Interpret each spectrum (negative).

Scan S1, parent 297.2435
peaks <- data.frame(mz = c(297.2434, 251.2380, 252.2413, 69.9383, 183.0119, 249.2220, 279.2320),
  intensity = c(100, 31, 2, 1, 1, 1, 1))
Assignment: Composition C18H33O3-; not identified further. CE 27.5.

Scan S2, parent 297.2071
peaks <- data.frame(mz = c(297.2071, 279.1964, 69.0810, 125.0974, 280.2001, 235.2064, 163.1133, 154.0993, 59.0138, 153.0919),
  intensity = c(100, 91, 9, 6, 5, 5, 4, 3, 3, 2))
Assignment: Composition C17H29O4-; not identified further. Likely class: Fatty Acyls. CE 27.5.

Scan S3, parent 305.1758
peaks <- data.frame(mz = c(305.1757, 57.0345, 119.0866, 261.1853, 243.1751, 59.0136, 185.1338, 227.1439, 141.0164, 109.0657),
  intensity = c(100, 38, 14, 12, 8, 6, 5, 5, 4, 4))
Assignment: Ion C18H25O4-, likely [M-H]- of C18H26O4; structure open. CE 27.5.

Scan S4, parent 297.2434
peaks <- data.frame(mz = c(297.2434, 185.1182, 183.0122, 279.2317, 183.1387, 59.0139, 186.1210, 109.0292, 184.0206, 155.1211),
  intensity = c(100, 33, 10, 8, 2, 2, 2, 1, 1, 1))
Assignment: Composition C18H33O3-; not identified further. CE 27.5.

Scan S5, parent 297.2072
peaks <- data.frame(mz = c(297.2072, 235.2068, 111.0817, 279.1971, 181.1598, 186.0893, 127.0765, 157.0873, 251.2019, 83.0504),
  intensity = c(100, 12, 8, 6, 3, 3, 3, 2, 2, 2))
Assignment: Composition C17H29O4-; not identified further. CE 27.5.

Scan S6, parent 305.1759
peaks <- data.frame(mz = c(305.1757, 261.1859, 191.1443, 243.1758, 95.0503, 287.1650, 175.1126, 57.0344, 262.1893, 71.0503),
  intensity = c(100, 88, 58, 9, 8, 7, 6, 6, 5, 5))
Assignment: Ion C18H25O4-, likely [M-H]- of C18H26O4; structure open. CE 27.5.
Possible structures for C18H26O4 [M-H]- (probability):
  CCCC(=O)C=CC1CCC(=O)C1CC=CCCCC(=O)O, p=0.19
  CC(=O)C1CCC2C3CCC(=O)C(C)(C(=O)O)C3CCC12C, p=0.11
  CC1=CC2CC(C)CCC2C2(C)C(=O)OC(C(=O)O)C(C)C12, p=0.11
  CC1(CC(=O)O)C(=O)CCC2(C)C1CCC1C(=O)CCC12C, p=0.05
  not listed, p=0.54

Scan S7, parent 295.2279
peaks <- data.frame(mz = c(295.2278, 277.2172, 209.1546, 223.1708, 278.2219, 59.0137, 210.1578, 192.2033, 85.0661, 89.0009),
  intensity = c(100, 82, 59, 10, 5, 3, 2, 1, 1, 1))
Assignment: Composition C18H31O3-; not identified further. CE 27.5.

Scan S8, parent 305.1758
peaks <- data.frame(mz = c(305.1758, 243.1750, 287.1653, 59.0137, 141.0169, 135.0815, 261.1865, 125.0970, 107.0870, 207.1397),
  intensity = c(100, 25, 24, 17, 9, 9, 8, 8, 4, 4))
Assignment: Composition C18H25O4-; not identified further. CE 27.5.

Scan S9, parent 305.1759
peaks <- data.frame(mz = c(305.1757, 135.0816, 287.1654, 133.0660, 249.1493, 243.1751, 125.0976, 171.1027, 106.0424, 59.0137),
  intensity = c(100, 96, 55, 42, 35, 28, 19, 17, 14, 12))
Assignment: Ion C18H25O4-, likely [M-H]- of C18H26O4; structure open. CE 27.5.

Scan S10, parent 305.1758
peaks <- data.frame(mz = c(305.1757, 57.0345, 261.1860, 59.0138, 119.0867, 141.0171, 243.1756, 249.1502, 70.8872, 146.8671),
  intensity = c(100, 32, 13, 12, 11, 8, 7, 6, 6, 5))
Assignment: Composition C18H25O4-; not identified further. CE 27.5.

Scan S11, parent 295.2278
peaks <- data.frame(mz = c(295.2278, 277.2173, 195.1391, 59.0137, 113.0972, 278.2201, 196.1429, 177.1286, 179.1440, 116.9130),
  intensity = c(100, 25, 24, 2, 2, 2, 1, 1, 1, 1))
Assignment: Composition C18H31O3-; not identified further. Likely class: Fatty Acyls. CE 27.5.

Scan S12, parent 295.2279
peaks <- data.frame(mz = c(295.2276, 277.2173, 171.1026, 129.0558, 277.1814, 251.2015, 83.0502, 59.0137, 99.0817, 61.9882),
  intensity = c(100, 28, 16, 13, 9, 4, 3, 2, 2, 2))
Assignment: Composition C18H31O3-; not identified further. Likely class: Fatty Acyls. CE 27.5.

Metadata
Study organism: Sagittaria trifolia
MS platform: Q Exactive
Title: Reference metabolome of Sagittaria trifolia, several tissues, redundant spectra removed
